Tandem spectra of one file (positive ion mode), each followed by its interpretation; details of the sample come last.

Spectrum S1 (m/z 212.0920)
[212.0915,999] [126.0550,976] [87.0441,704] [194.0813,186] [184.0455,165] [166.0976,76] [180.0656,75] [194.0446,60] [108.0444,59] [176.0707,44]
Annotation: Likely formula C10H13NO4 ([M+H]+, ion C10H14NO4+). (p = 0.87). RT = 0.4 min.
Ranked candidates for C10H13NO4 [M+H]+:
  4-(3-hydroxy-2-methyl-4-oxo-1-pyridinyl)butanoic acid, Cc1c(O)c(=O)ccn1CCCC(=O)O 12%
  4-[5-hydroxy-2-(hydroxymethyl)pyridin-1-ium-1-yl]butanoate, O=C([O-])CCC[n+]1cc(O)ccc1CO 4%
  other 84%
Peaks:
  87.0441: C4H7O2+
  108.0444: C6H6NO+
  126.0550: C6H8NO2+
  176.0707: C10H10NO2+
  180.0656: C9H10NO3+
  194.0813: C10H12NO3+
  212.0915: precursor

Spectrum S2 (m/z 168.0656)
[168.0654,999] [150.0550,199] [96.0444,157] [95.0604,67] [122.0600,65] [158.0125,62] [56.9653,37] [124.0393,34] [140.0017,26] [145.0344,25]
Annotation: Composition C8H10NO3+; not identified further. (p = 0.98). RT = 0.4 min.
Peaks:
  96.0444: C5H6NO+
  122.0600: C7H8NO+
  124.0393: C6H6NO2+
  150.0550: C8H8NO2+
  168.0654: precursor

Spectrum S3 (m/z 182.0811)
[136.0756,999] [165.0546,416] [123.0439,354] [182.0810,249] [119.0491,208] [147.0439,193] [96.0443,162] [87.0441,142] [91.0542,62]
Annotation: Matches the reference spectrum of Tyrosine. Formula C9H11NO3, ion [M+H]+, structure C(=O)(O)C(N)Cc1ccc(O)cc1. Belongs to Organic acids and derivatives > Carboxylic acids and derivatives. RT = 0.4 min.
Peaks:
  91.0542: C7H7+
  119.0491: C8H7O+
  123.0439: C7H7O2+
  136.0756: C8H10NO+
  147.0439: C9H7O2+
  165.0546: C9H9O3+
  182.0810: precursor

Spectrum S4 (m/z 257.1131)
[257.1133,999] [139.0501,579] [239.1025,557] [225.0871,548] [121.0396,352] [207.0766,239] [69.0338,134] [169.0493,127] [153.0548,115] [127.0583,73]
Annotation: Likely formula C11H16N2O5 ([M+H]+, ion C11H17N2O5+). (p = 0.72). RT = 0.4 min.
Peaks:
  69.0338: C4H5O+
  121.0396: C6H5N2O+
  139.0501: C6H7N2O2+
  153.0548: C8H9O3+
  169.0493: C8H9O4+
  207.0766: C10H11N2O3+
  225.0871: C10H13N2O4+
  239.1025: C11H15N2O4+
  257.1133: precursor

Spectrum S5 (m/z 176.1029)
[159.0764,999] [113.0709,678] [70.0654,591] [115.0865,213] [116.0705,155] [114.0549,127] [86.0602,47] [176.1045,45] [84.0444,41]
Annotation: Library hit: Citrulline; C6H13N3O3; [M+H]+; NC(=O)NCCCC(N)C(=O)O. Compound class: Carboxylic acids and derivatives. RT = 0.4 min.
Peaks:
  70.0654: C4H8N+
  86.0602: C4H8NO+
  113.0709: C5H9N2O+
  114.0549: C5H8NO2+
  115.0865: C5H11N2O+
  116.0705: C5H10NO2+ (*CCCC(N)C(=O)O)
  159.0764: C6H11N2O3+
  176.1045: precursor

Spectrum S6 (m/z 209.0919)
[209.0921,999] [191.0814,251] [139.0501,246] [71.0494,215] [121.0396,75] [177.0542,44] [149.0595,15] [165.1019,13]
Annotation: Composition C10H13N2O3+; not identified further. (p = 1.00). RT = 0.4 min.
Peaks:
  71.0494: C4H7O+
  121.0396: C6H5N2O+
  139.0501: C6H7N2O2+
  149.0595: C9H9O2+
  165.1019: C9H13N2O+
  191.0814: C10H11N2O2+
  209.0921: precursor

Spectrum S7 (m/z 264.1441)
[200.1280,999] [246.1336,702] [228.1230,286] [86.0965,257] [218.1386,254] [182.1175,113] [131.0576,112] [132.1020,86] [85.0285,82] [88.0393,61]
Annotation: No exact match. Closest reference: a known compound, CC(C)CC(NC(C=O)C(O)C(O)C(O)CO)C(=O)O ([M+H]+ 294.1547), shifted by -30.0106 (-CH2O). So [M+H]+ of C11H21NO6. The link is tentative. RT = 0.4 min.
Peaks:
  85.0285: C4H5O2+
  86.0965: C5H12N+
  88.0393: C3H6NO2+
  132.1020: C6H14NO2+
  182.1175: C10H16NO2+
  200.1280: C10H18NO3+
  218.1386: C10H20NO4+
  228.1230: C11H18NO4+
  246.1336: C11H20NO5+

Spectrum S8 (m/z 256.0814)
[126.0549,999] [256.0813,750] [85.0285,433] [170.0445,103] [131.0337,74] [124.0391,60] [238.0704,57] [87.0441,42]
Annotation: Composition C11H14NO6+; not identified further. (p = 1.00). RT = 0.4 min.
Ranked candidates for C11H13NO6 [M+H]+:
  2-(3-hydroxy-2-methyl-4-oxo-1-pyridinyl)pentanedioic acid, Cc1c(O)c(=O)ccn1C(CCC(=O)O)C(=O)O 13%
  other 87%
Peaks:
  85.0285: C4H5O2+
  87.0441: C4H7O2+
  124.0391: C6H6NO2+
  126.0549: C6H8NO2+
  131.0337: C5H7O4+
  170.0445: C7H8NO4+
  238.0704: C11H12NO5+
  256.0813: precursor

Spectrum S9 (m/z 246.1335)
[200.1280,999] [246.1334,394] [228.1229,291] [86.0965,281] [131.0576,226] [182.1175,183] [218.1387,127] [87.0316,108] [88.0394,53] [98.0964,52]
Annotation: Composition C11H20NO5+; not identified further. Class: Carboxylic acids and derivatives. (p = 1.00). RT = 0.4 min.
Peaks:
  86.0965: C5H12N+
  88.0394: C3H6NO2+
  98.0964: C6H12N+
  182.1175: C10H16NO2+
  200.1280: C10H18NO3+
  218.1387: C10H20NO4+
  228.1229: C11H18NO4+
  246.1334: precursor

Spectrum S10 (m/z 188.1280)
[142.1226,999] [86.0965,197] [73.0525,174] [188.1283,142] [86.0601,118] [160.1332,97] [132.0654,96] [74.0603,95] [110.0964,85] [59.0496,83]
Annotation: Composition C9H18NO3+; not identified further. Class: Carboxylic acids and derivatives. (p = 0.99). RT = 0.4 min.
Ranked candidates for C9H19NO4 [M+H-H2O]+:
  CC(C)CC(NC(C)C(O)O)C(=O)O 15%
  CCC(C)C(NC(C)C(O)O)C(=O)O 3%
  other 82%
Peaks:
  59.0496: C3H7O+
  74.0603: C3H8NO+
  86.0601: C4H8NO+
  86.0965: C5H12N+
  110.0964: C7H12N+
  132.0654: C5H10NO3+
  142.1226: C8H16NO+
  160.1332: C8H18NO2+
  188.1283: precursor

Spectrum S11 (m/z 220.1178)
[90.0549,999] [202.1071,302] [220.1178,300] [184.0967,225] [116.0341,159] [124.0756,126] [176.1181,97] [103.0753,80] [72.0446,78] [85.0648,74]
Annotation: Putatively pantothenic acid (C9H17NO5, [M+H]+): CC(C)(CO)C(O)C(=O)NCCC(=O)O. Belongs to Organooxygen compounds. RT = 0.5 min.
Peaks:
  72.0446: C3H6NO+
  85.0648: C5H9O+
  90.0549: C3H8NO2+
  103.0753: C5H11O2+ (*C(O)C(C)(C)CO)
  116.0341: C4H6NO3+ (*C(=O)NCCC(=O)O)
  124.0756: C7H10NO+
  184.0967: C9H14NO3+
  202.1071: C9H16NO4+
  220.1178: precursor

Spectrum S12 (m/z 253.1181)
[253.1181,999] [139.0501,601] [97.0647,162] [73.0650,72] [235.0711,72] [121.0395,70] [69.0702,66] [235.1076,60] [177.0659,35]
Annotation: Composition C12H17N2O4+; not identified further. (p = 0.96). RT = 0.5 min.
Peaks:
  69.0702: C5H9+
  73.0650: C4H9O+
  97.0647: C6H9O+
  121.0395: C6H5N2O+
  139.0501: C6H7N2O2+
  177.0659: C9H9N2O2+
  235.1076: C12H15N2O3+
  253.1181: precursor

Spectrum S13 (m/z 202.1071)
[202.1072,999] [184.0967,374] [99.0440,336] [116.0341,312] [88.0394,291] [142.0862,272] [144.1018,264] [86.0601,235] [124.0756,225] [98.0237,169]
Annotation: Composition C9H16NO4+; not identified further. (p = 1.00). RT = 0.5 min.
Peaks:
  86.0601: C4H8NO+
  88.0394: C3H6NO2+
  98.0237: C4H4NO2+
  99.0440: C5H7O2+
  116.0341: C4H6NO3+
  124.0756: C7H10NO+
  142.0862: C7H12NO2+
  144.1018: C7H14NO2+
  184.0967: C9H14NO3+
  202.1072: precursor

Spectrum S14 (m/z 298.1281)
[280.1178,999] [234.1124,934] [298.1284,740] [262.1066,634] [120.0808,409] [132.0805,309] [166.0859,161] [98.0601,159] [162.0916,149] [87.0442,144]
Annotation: Likely formula C14H19NO6 ([M+H]+, ion C14H20NO6+). Class: Carboxylic acids and derivatives. (p = 0.95). RT = 0.5 min.
Ranked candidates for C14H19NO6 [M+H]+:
  O=C(O)C(Cc1ccccc1)NCC1(O)OCC(O)C1O 24%
  O=C(O)C(Cc1ccccc1)NCC(=O)C(O)C(O)CO 19%
  other 57%
Peaks:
  87.0442: C4H7O2+
  98.0601: C5H8NO+
  120.0808: C8H10N+
  132.0805: C9H10N+
  162.0916: C10H12NO+
  166.0859: C9H12NO2+
  234.1124: C13H16NO3+
  262.1066: C14H16NO4+
  280.1178: C14H18NO5+
  298.1284: precursor

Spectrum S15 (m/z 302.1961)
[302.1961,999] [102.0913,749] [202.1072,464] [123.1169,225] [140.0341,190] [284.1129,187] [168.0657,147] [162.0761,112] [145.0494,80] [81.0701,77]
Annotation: Likely formula C15H27NO5 ([M+H]+, ion C15H28NO5+). (p = 0.93). RT = 0.5 min.
Ranked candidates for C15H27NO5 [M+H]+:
  CC1(C)CC(O)CC(C)(C)N1CCOC(=O)CCC(=O)O 30%
  CC1(C)CC(OC(=O)CCC(=O)O)CC(C)(C)N1CCO 30%
  other 40%
Peaks:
  81.0701: C6H9+
  102.0913: C5H12NO+
  123.1169: C9H15+
  140.0341: C6H6NO3+
  145.0494: C6H9O4+
  162.0761: C6H12NO4+
  202.1072: C9H16NO4+
  302.1961: precursor

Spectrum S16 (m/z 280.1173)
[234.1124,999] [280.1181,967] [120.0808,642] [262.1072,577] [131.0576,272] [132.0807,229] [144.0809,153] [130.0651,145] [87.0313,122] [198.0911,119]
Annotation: Composition C14H18NO5+; not identified further. Class: Carboxylic acids and derivatives. (p = 0.99). RT = 0.5 min.
Peaks:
  120.0808: C8H10N+
  130.0651: C9H8N+
  132.0807: C9H10N+
  144.0809: C10H10N+
  198.0911: C13H12NO+
  234.1124: C13H16NO3+
  262.1072: C14H16NO4+
  280.1181: precursor

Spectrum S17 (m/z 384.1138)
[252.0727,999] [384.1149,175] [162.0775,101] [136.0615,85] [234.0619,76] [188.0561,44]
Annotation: Level 2: S-N6-succinyladenosine | C14H17N5O8 | [M+H]+ | c1nc(NC(CC(=O)O)C(=O)O)c2ncn(C3OC(CO)C(O)C3O)c2n1. (Nucleosides, nucleotides, and analogues > Purine nucleosides). RT = 0.5 min.
Peaks:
  136.0615: C5H6N5+ protonated adenine
  162.0775: C7H8N5+
  234.0619: C9H8N5O3+
  252.0727: C9H10N5O4+ (*n1cnc2c(NC(CC(=O)O)C(=O)O)ncnc21)
  384.1149: precursor

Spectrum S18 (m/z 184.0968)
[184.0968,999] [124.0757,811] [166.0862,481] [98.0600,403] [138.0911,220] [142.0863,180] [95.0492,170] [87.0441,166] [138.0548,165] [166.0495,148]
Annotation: Composition C9H14NO3+; not identified further. (p = 1.00). RT = 0.5 min.
Peaks:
  87.0441: C4H7O2+
  95.0492: C6H7O+
  98.0600: C5H8NO+
  124.0757: C7H10NO+
  138.0548: C7H8NO2+
  138.0911: C8H12NO+
  142.0863: C7H12NO2+
  166.0862: C9H12NO2+
  184.0968: precursor

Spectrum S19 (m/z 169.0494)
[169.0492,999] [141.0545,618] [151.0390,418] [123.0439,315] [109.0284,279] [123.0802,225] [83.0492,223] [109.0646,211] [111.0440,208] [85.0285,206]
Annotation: Composition C8H9O4+; not identified further. (p = 1.00). RT = 0.5 min.
Peaks:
  83.0492: C5H7O+
  85.0285: C4H5O2+
  109.0284: C6H5O2+
  111.0440: C6H7O2+
  123.0439: C7H7O2+
  141.0545: C7H9O3+
  151.0390: C8H7O3+
  169.0492: precursor

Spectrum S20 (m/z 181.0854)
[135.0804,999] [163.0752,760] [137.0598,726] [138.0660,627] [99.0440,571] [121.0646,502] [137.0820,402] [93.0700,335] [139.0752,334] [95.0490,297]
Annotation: Composition C10H13O3+; not identified further. (p = 1.00). RT = 0.6 min.
Peaks:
  93.0700: C7H9+
  95.0490: C6H7O+
  99.0440: C5H7O2+
  121.0646: C8H9O+
  135.0804: C9H11O+
  137.0598: C8H9O2+
  139.0752: C8H11O2+
  163.0752: C10H11O2+

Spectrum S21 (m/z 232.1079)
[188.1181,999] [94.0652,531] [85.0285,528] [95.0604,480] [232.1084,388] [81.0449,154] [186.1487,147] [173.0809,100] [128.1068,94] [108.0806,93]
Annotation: Composition C12H14N3O2+; not identified further. (p = 0.98). RT = 0.6 min.
Peaks:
  81.0449: C4H5N2+
  85.0285: C4H5O2+
  94.0652: C6H8N+
  95.0604: C5H7N2+
  108.0806: C7H10N+
  188.1181: C11H14N3+
  232.1084: precursor

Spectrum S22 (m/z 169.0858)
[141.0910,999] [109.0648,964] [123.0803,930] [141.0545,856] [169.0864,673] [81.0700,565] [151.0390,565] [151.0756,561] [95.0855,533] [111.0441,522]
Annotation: Likely formula C9H12O3 ([M+H]+, ion C9H13O3+). (p = 0.76). RT = 0.6 min.
Ranked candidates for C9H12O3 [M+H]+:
  Epoxyoxophorone, CC1(C)CC(=O)C2OC2(C)C1=O 10%
  2-ethylidene-3-(2-oxoethyl)pentanedial, CC=C(C=O)C(CC=O)CC=O 3%
  other 87%
Peaks:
  81.0700: C6H9+
  95.0855: C7H11+
  109.0648: C7H9O+
  111.0441: C6H7O2+
  123.0803: C8H11O+
  141.0545: C7H9O3+
  141.0910: C8H13O2+
  151.0756: C9H11O2+
  169.0864: precursor

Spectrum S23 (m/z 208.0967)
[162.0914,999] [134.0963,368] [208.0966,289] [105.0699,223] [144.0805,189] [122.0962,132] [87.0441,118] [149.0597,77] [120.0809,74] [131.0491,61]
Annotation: Likely formula C11H13NO3 ([M+H]+, ion C11H14NO3+). Class: Carboxylic acids and derivatives. (p = 0.96). RT = 0.6 min.
Peaks:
  87.0441: C4H7O2+
  105.0699: C8H9+
  120.0809: C8H10N+
  122.0962: C8H12N+
  131.0491: C9H7O+
  134.0963: C9H12N+
  144.0805: C10H10N+
  149.0597: C9H9O2+
  162.0914: C10H12NO+
  208.0966: precursor

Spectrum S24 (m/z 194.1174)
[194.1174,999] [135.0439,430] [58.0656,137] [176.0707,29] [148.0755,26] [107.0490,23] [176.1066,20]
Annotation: Likely formula C11H16NO2 ([M]+, ion C11H16NO2+). (p = 0.86). RT = 0.6 min.
Ranked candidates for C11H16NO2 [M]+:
  (4-carboxyphenyl)methyl-trimethylazanium, C[N+](C)(C)Cc1ccc(C(=O)O)cc1 50%
  (3-carboxyphenyl)methyl-trimethylazanium, C[N+](C)(C)Cc1cccc(C(=O)O)c1 6%
  other 44%
Peaks:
  58.0656: C3H8N+
  107.0490: C7H7O+
  135.0439: C8H7O2+
  148.0755: C9H10NO+
  176.1066: C11H14NO+
  194.1174: precursor

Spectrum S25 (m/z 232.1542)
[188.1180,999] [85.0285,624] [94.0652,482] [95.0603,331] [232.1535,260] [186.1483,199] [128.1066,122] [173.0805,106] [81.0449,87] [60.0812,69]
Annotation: CAR 4:0, C11H21NO4, [M+H]+; acylcarnitine by its class-specific fragments. RT = 0.6 min.
Peaks:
  60.0812: C3H10N+
  85.0285: C4H5O2+
  94.0652: C6H8N+
  128.1066: C7H14NO+
  173.0805: C8H13O4+
  186.1483: C10H20NO2+
  232.1535: precursor

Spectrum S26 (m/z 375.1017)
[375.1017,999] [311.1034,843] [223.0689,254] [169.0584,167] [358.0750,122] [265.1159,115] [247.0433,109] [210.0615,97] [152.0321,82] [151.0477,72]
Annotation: Likely formula C13H24N2O5S2 ([M+Na]+, ion C13H24N2NaO5S2+). Class: Carboxylic acids and derivatives. (p = 0.92). RT = 0.7 min.
Peaks:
  151.0477: C5H8N2NaO2+
  152.0321: C5H7NNaO3+
  169.0584: C5H10N2NaO3+
  210.0615: C7H16NO2S2+
  223.0689: C8H12N2NaO4+
  247.0433: C8H16NaO3S2+
  265.1159: C11H18N2NaO4+
  311.1034: C12H20N2NaO4S+
  358.0750: C13H21NNaO5S2+
  375.1017: precursor

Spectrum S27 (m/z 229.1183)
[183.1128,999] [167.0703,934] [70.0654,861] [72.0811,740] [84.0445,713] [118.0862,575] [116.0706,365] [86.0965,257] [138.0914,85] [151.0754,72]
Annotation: Likely formula C10H16N2O4 ([M+H]+, ion C10H17N2O4+). Class: Carboxylic acids and derivatives. (p = 0.96). RT = 0.7 min.
Ranked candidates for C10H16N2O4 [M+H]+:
  Pyroglutamylvaline, CC(C)C(NC(=O)C1CCC(=O)N1)C(=O)O 30%
  3-(3,6-dioxo-5-propan-2-ylpiperazin-2-yl)propanoic acid, CC(C)C1NC(=O)C(CCC(=O)O)NC1=O 5%
  other 65%
Peaks:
  70.0654: C4H8N+
  72.0811: C4H10N+
  84.0445: C4H6NO+
  86.0965: C5H12N+
  116.0706: C5H10NO2+
  118.0862: C5H12NO2+
  138.0914: C8H12NO+
  151.0754: C9H11O2+
  167.0703: C9H11O3+
  183.1128: C9H15N2O2+

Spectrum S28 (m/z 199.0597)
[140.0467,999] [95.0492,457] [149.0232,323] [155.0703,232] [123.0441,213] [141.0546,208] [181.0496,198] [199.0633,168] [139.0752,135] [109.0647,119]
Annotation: Likely formula C9H10O5 ([M+H]+, ion C9H11O5+). Class: Benzene and substituted derivatives. (p = 0.99). RT = 0.7 min.
Ranked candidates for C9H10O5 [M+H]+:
  Syringic acid, COc1cc(C(=O)O)cc(OC)c1O 12%
  3-Hydroxy-4,5-dimethoxybenzoic acid, COc1cc(C(=O)O)cc(O)c1OC 9%
  other 79%
Peaks:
  95.0492: C6H7O+
  109.0647: C7H9O+
  123.0441: C7H7O2+
  140.0467: C7H8O3+•
  141.0546: C7H9O3+
  149.0232: C8H5O3+
  155.0703: C8H11O3+
  181.0496: C9H9O4+

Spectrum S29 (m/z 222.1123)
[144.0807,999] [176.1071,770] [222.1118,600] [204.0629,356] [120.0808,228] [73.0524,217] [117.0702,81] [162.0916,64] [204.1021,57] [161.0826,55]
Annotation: Composition C12H16NO3+; not identified further. Class: Carboxylic acids and derivatives. (p = 1.00). RT = 0.7 min.
Ranked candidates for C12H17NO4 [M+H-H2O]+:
  CC(NC(Cc1ccccc1)C(=O)O)C(O)O 18%
  other 82%
Peaks:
  117.0702: C9H9+
  120.0808: C8H10N+
  144.0807: C10H10N+
  162.0916: C10H12NO+
  176.1071: C11H14NO+
  204.1021: C12H14NO2+
  222.1118: precursor

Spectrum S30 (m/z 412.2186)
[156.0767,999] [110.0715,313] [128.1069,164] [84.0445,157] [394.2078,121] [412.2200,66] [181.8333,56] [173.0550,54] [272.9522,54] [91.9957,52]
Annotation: Likely formula C18H29N5O6 ([M+H]+, ion C18H30N5O6+). Class: Carboxylic acids and derivatives. (p = 0.98). RT = 0.7 min.
Ranked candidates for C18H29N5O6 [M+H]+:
  CCCCC(O)CC(=O)NC(CCC(N)=O)C(=O)NC(Cc1cnc[nH]1)C(=O)O (in silico) 20%
  other 80%
Peaks:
  84.0445: C4H6NO+
  110.0715: C5H8N3+
  128.1069: C7H14NO+
  156.0767: C6H10N3O2+
  173.0550: C6H9N2O4+
  394.2078: C18H28N5O5+
  412.2200: precursor

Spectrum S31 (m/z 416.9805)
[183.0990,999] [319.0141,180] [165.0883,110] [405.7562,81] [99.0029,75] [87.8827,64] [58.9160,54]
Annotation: No confident match or formula. RT = 0.8 min

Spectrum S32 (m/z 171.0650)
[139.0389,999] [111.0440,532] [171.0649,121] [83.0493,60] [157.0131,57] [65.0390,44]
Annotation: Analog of 2,6-Dimethoxy-4-methylphenol (COc1cc(C)cc(OC)c1O); mass difference +1.9793, +O -CH2. Ion C8H11O4+, neutral C8H10O4. RT = 0.9 min.
Peaks:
  65.0390: C5H5+
  83.0493: C5H7O+
  111.0440: C6H7O2+
  139.0389: C7H7O3+
  171.0649: precursor

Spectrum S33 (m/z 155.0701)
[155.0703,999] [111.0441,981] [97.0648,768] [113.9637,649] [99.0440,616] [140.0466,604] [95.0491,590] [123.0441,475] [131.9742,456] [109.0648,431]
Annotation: Composition C8H11O3+; not identified further. (p = 1.00). RT = 1.0 min.
Peaks:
  95.0491: C6H7O+
  97.0648: C6H9O+
  99.0440: C5H7O2+
  109.0648: C7H9O+
  111.0441: C6H7O2+
  123.0441: C7H7O2+
  140.0466: C7H8O3+•
  155.0703: precursor

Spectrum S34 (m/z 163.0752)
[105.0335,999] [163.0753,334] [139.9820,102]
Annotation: Composition C10H11O2+; not identified further. (p = 1.00). RT = 1.0 min.
Ranked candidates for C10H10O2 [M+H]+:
  Allyl benzoate, C=CCOC(=O)c1ccccc1 40%
  Benzoylacetone, CC(=O)CC(=O)c1ccccc1 17%
  other 43%
Peaks:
  105.0335: C7H5O+
  163.0753: precursor

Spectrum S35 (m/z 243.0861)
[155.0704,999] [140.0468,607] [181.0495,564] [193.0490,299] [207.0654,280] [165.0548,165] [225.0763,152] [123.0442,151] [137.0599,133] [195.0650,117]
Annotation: Likely formula C11H14O6 ([M+H]+, ion C11H15O6+). Class: Organooxygen compounds. (p = 0.99). RT = 1.1 min.
Ranked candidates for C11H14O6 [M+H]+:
  2,3-dihydroxy-1-(4-hydroxy-3,5-dimethoxyphenyl)propan-1-one, COc1cc(C(=O)C(O)CO)cc(OC)c1O 48%
  methyl 2-hydroxy-2-(4-hydroxy-3,5-dimethoxyphenyl)acetate, COC(=O)C(O)c1cc(OC)c(O)c(OC)c1 4%
  other 48%
Peaks:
  123.0442: C7H7O2+
  137.0599: C8H9O2+
  140.0468: C7H8O3+•
  155.0704: C8H11O3+
  165.0548: C9H9O3+
  181.0495: C9H9O4+
  193.0490: C10H9O4+
  195.0650: C10H11O4+
  207.0654: C11H11O4+
  225.0763: C11H13O5+

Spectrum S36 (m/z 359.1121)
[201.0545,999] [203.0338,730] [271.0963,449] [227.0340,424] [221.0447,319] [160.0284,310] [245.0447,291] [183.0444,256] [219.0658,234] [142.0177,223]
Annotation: Composition C19H19O7+; not identified further. (p = 0.93). RT = 1.1 min.
Peaks:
  183.0444: C12H7O2+
  201.0545: C12H9O3+
  203.0338: C11H7O4+
  219.0658: C12H11O4+
  221.0447: C11H9O5+
  227.0340: C13H7O4+
  245.0447: C13H9O5+
  271.0963: C16H15O4+

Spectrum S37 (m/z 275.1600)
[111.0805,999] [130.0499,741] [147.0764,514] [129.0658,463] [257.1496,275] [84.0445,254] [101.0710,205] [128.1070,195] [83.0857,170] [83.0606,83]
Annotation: Likely formula C12H22N2O5 ([M+H]+, ion C12H23N2O5+). Class: Carboxylic acids and derivatives. (p = 0.99). RT = 1.1 min.
Ranked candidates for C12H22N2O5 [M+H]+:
  N(2)-(3-hydroxy-3-methylhexanoyl)-glutamine, CCCC(C)(O)CC(=O)NC(CCC(N)=O)C(=O)O 30%
  5-amino-2-(3-hydroxyheptanoylamino)-5-oxopentanoic acid, CCCCC(O)CC(=O)NC(CCC(N)=O)C(=O)O (in silico) 3%
  other 67%
Peaks:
  83.0606: C4H7N2+
  83.0857: C6H11+
  84.0445: C4H6NO+
  101.0710: C4H9N2O+
  111.0805: C7H11O+
  128.1070: C7H14NO+
  129.0658: C5H9N2O2+
  130.0499: C5H8NO3+
  147.0764: C5H11N2O3+
  257.1496: C12H21N2O4+

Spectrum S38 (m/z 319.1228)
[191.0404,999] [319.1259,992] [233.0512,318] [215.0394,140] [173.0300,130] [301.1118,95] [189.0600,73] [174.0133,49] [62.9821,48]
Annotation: Unknown. RT = 1.1 min

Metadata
Sample origin: Homo sapiens
Mass spectrometer: Q Exactive
Preparation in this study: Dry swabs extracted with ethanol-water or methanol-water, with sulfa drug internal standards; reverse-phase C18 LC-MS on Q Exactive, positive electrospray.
Clinical group: Staphylococcus aureus device infection
Method: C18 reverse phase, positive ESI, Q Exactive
Time: day 7
Material: skin swab
Treatment: bacteriophage therapy with antibiotics
Extract: ethanol-water (1:1)
Title: Bacteriophage
Repository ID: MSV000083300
